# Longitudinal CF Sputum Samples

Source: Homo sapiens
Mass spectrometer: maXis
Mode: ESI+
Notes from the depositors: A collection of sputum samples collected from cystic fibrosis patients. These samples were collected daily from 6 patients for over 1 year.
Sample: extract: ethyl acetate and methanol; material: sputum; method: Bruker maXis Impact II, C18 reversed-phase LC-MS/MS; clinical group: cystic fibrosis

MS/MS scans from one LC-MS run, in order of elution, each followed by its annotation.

spec = Spectrum(spectrum_id="F1", precursor_mz=524.3687, z="1+", rt_seconds=447, peaks={524.370: (7, "C26H55NO7P+ precursor"), 506.358: (4, "C26H53NO6P+"), 354.298: 5, 342.307: 8, 341.304: (43, "C21H41O3+"), 185.076: 3, 184.074: 100, 173.022: 3, 155.011: 4, 125.002: 6, 104.110: 20, 98.988: 4, 88.043: 3, 86.101: 4})
Call: Tentative: LPC 18:0 (C26H54NO7P, [M+H]+).

spec = Spectrum(spectrum_id="F2", precursor_mz=752.5566, z="1+", rt_seconds=448, peaks={614.556: 10, 613.552: (17, "C41H73O3+"), 612.540: 11, 611.540: (18, "C41H71O3+"), 467.324: 7, 392.288: 31, 390.305: 11, 390.275: (7, "C20H41NO4P+"), 389.303: (45, "C25H41O3+"), 385.272: 12, 364.261: 6, 363.284: 15, 362.277: 26, 361.274: (100, "C23H37O3+"), 337.273: (9, "C21H37O3+"), 307.300: (13, "C21H39O+"), 294.313: (9, "C20H40N+"), 279.266: (6, "C19H35O+"), 203.181: 8, 184.073: 48, 161.133: (6, "C12H17+"), 133.102: (10, "C10H13+")})
Call: Ion formula C43H79NO7P+; adduct and structure open. Likely class: Glycerophospholipids. Confidence 0.99.

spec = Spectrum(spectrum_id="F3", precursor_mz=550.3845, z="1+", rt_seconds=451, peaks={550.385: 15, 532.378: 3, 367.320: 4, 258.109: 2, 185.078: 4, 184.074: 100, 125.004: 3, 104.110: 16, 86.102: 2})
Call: [M+H]+ of LPC 20:1, C28H56NO7P. Confidence 1.00.

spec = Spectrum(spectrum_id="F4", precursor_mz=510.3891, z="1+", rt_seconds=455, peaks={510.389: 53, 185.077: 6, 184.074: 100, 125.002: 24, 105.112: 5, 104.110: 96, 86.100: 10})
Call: Lipid LPC O-18:0 (C26H56NO6P, [M+H]+), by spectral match. Branching and the place of the chain on the backbone are not determined.

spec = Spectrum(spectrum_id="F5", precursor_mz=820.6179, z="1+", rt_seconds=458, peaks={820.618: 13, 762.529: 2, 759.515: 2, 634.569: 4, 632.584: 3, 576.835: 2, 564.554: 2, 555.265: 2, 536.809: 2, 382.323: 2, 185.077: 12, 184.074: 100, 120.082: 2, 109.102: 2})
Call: ether phosphatidylcholine; PC O-40:6; C48H86NO7P; [M+H]+. Sum composition; the individual chains are not resolved.

spec = Spectrum(spectrum_id="F6", precursor_mz=728.5560, z="1+", rt_seconds=462, peaks={591.573: (12, "C39H75O3+"), 590.548: (13, "C38H72NO3+"), 589.550: 24, 587.531: 29, 586.521: (14, "C38H68NO3+"), 585.520: (15, "C39H69O3+"), 392.292: 32, 391.277: 8, 364.292: 11, 363.289: (27, "C23H39O3+"), 340.289: 28, 339.289: (100, "C21H39O3+"), 338.275: 12, 337.272: (72, "C21H37O3+"), 307.297: (8, "C21H39O+"), 294.320: 9, 266.294: 9, 203.181: 9, 195.101: (9, "C11H15O3+"), 184.073: 41, 135.119: 11, 121.101: (8, "C9H13+")})
Call: Ion formula C41H79NO7P+; adduct and structure open. Likely class: Glycerophospholipids. Confidence 0.98.

spec = Spectrum(spectrum_id="F7", precursor_mz=702.5421, z="1+", rt_seconds=463, peaks={564.530: 8, 563.534: 12, 562.520: (5, "C36H68NO3+"), 561.515: 8, 364.256: 7, 340.288: 10, 339.327: 3, 339.287: (23, "C21H39O3+"), 337.272: (7, "C21H37O3+"), 279.266: 3, 265.251: 3, 185.075: 7, 184.075: 100, 125.001: 4, 109.103: 2})
Call: Ion formula C39H77NO7P+; adduct and structure open. Likely class: Glycerophospholipids. Confidence 0.96.

spec = Spectrum(spectrum_id="F8", precursor_mz=862.6293, z="1+", rt_seconds=471, peaks={859.550: 10, 606.546: (9, "C38H72NO4+"), 605.550: (46, "C39H73O4+"), 604.534: 27, 603.531: (49, "C39H71O4+"), 602.517: 13, 601.518: (46, "C39H69O4+"), 599.497: 9, 540.535: (8, "C34H70NO3+"), 520.517: 21, 518.485: 7, 389.308: 16, 387.287: (9, "C25H39O3+"), 267.171: (7, "C12H28O4P+"), 265.265: 11, 264.266: (13, "C18H34N+"), 184.073: 100, 155.177: 8, 142.101: 7, 125.131: 8, 121.103: 7, 120.971: 8})
Call: Fragments are those of a phosphatidylcholine. Mass fits PC 42:6, C50H88NO8P, as [M+H]+. Sum composition; the individual chains are not resolved.
